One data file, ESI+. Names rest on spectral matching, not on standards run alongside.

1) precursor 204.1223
strong (>30%): 85.0277 [C4H5O2+] 86.0311 87.0321
medium (5-30%): 60.0803 [C3H10N+] 147.0533
weak (<5%): 57.0331 61.0837 146.1059
Result: Ion formula C9H18NO4+; adduct and structure open. Confidence 1.00. RT 1.7 min.

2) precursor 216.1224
strong (>30%): 74.0594 [C3H8NO+] 140.0810 186.0866
medium (5-30%): 56.0491 [C3H6N+] 71.0598 87.0546 127.0732 130.0167 198.0866 [C10H14O4+•] 216.1222 [C10H18NO4+ precursor]
Result: Ion formula C10H18NO4+; adduct and structure open. Confidence 0.99. RT 1.6 min.

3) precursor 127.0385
strong (>30%): 53.0382 [C4H5+] 55.0175 [C3H3O+] 81.0328 [C5H5O+] 127.0382 [C6H7O3+ precursor]
medium (5-30%): 55.0539 [C4H7+] 57.0331 [C3H5O+] 71.0486 [C4H7O+] 84.0757 99.0434 [C5H7O2+] 109.0276 [C6H5O2+]
Result: Ion formula C6H7O3+; adduct and structure open. Confidence 0.99. RT 1.7 min.

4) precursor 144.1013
strong (>30%): 70.0645 [C4H8N+] 81.0691 [C6H9+] 98.0592 [C5H8NO+] 98.0956 [C6H12N+] 144.1009 [C7H14NO2+ precursor]
medium (5-30%): 55.0538 [C4H7+] 56.0490 [C3H6N+] 79.0535 [C6H7+] 109.0639 [C7H9O+] 126.0904 [C7H12NO+]
Result: Ion formula C7H14NO2+; adduct and structure open. Confidence 1.00. RT 1.6 min.

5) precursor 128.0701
strong (>30%): 55.0539 [C4H7+] 70.0646 [C4H8N+] 82.0645 [C5H8N+] 100.0750 [C5H10NO+] 128.0700 [C6H10NO2+ precursor]
medium (5-30%): 54.0334 [C3H4N+] 56.0491 [C3H6N+] 67.0411 80.0489 [C5H6N+] 110.0593 [C6H8NO+]
Result: Ion formula C6H10NO2+; adduct and structure open. Confidence 0.99. RT 1.7 min.

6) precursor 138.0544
strong (>30%): 80.0489 [C5H6N+] 94.0281 [C5H4NO+] 110.0593 [C6H8NO+] 138.0541 [C7H8NO2+ precursor]
medium (5-30%): 65.0381 [C5H5+] 82.0645 [C5H8N+] 92.0488 [C6H6N+] 94.0645 [C6H8N+] 96.0437 [C5H6NO+] 120.0436 [C7H6NO+]
Result: Ion formula C7H8NO2+; adduct and structure open. Confidence 1.00. RT 1.7 min.

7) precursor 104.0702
strong (>30%): 58.0647 [C3H8N+] 62.0596 [C2H8NO+]
medium (5-30%): 56.9644 60.0804 [C3H10N+] 86.0594 [C4H8NO+]
weak (<5%): 55.9340 85.9624 104.0697 [C4H10NO2+ precursor]
Result: Ion formula C4H10NO2+; adduct and structure open. Confidence 0.92. RT 1.7 min.
Possible structures for C4H9NO2 [M+H]+ (probability): N-(2-Hydroxyethyl)acetamide, CC(=O)NCCO: 20% | other: 80%

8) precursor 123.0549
strong (>30%): 80.0488 [C5H6N+] 123.0545 [C6H7N2O+ precursor]
medium (5-30%): 53.0382 [C4H5+] 67.0537 78.0332 [C5H4N+] 95.0484 96.0437 [C5H6NO+] 105.0025
weak (<5%): 81.0693 86.9920
Result: Level 3: C6H6N2O | [M+H]+ | Nicotinamide or isomer | NC(=O)c1cccnc1. Belongs to Organoheterocyclic compounds > Pyridines and derivatives. RT 1.7 min.

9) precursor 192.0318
strong (>30%): 56.9644 58.9946 [C2H3S+] 86.9893 [C3H3OS+] 88.0387 [C3H6NO2+] 100.0208 [C4H6NS+] 104.9999 [C3H5O2S+] 130.0169 146.0262 [C5H8NO2S+]
medium (5-30%): 62.9813 148.0274
Result: C6H10NO4S+; most likely C6H9NO4S as [M+H]+. No structure assigned. Likely class: Carboxylic acids and derivatives. Confidence 0.98. RT 1.7 min.
Possible structures for C6H9NO4S [M+H]+ (probability): 2-methyl-1,3-thiazolidine-2,4-dicarboxylic acid, CC1(C(=O)O)NC(C(=O)O)CS1: 36% | 2-(carboxymethyl)-1,3-thiazolidine-4-carboxylic acid, O=C(O)CC1NC(C(=O)O)CS1: 10% | 2-methyl-1,3-thiazolidine-2,5-dicarboxylic acid, CC1(C(=O)O)NCC(C(=O)O)S1: 3% | other: 51%

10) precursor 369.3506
strong (>30%): 81.0695 [C6H9+] 95.0851 [C7H11+] 109.1008 [C8H13+] 135.1163 [C10H15+] 147.1163 [C11H15+] 161.1320 [C12H17+] 369.3504 [C27H45+ precursor]
medium (5-30%): 69.0696 [C5H9+] 83.0852 [C6H11+] 149.1319 [C11H17+]
Result: Ion formula C27H45+; adduct and structure open. Likely class: Steroids and steroid derivatives. Confidence 1.00. RT 1.6 min.
Possible structures (probability): Cholestan-3-One, CC(C)CCCC(C)C1CCC2C3CCC4CC(=O)CCC4(C)C3CCC12C as [M+H-H2O]+: 18% | 5-beta-cholestan-3-beta,6-beta-diol, CC(C)CCCC(C)C1CCC2C3CC(O)C4CC(O)CCC4(C)C3CCC12C as [M+H-2H2O]+: 7% | 5beta-cholestane-3alpha,7alpha-diol, CC(C)CCCC(C)C1CCC2C3C(O)CC4CC(O)CCC4(C)C3CCC12C as [M+H-2H2O]+: 6% | 5alpha-Hydroxycholesterol, CC(C)CCCC(C)C1CCC2C3CCC4(O)CC(O)CCC4(C)C3CCC12C as [M+H-2H2O]+: 6% | CC(C)CCCC(C)C1CCC2C3CCC4CC(O)CC(O)C4(C)C3CCC12C as [M+H-2H2O]+: 5% | other: 58%

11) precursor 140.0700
strong (>30%): 94.0644 [C6H8N+] 140.0696 [C7H10NO2+ precursor]
medium (5-30%): 56.9644 67.0537 [C5H7+] 68.0490 [C4H6N+] 70.0646 [C4H8N+] 80.0488 [C5H6N+] 112.0386 [C5H6NO2+] 112.0750 [C6H10NO+] 122.0592 [C7H8NO+]
Result: Ion formula C7H10NO2+; adduct and structure open. Confidence 1.00. RT 1.8 min.
Possible structures (probability): deferiprone, Cc1c(O)c(=O)ccn1C as [M+H]+: 7% | 5-(hydroxymethyl)-1-methylpyrrole-2-carbaldehyde, Cn1c(C=O)ccc1CO as [M+H]+: 6% | 1,4-dimethylpyridin-1-ium-2,3-diol, Cc1cc[n+](C)c(O)c1O as [M+H]+: 3% | other: 84%

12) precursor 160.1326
strong (>30%): 55.0538 [C4H7+] 60.0803 [C3H10N+] 101.0590 [C5H9O2+]
medium (5-30%): 57.0331 [C3H5O+] 73.0642 [C4H9O+] 114.0905 [C6H12NO+] 117.0565 118.0643 132.0799 160.1323 [C8H18NO2+ precursor]
Result: Ion formula C8H18NO2+; adduct and structure open. Confidence 1.00. RT 1.6 min.

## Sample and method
Sample origin: Homo sapiens
Mass spectrometer: Orbitrap Fusion Lumos
Method: C18 HSS T3, positive mode
Material: plasma (NIST SRM 1950)
Extract: cold ethanol protein precipitation
Dataset: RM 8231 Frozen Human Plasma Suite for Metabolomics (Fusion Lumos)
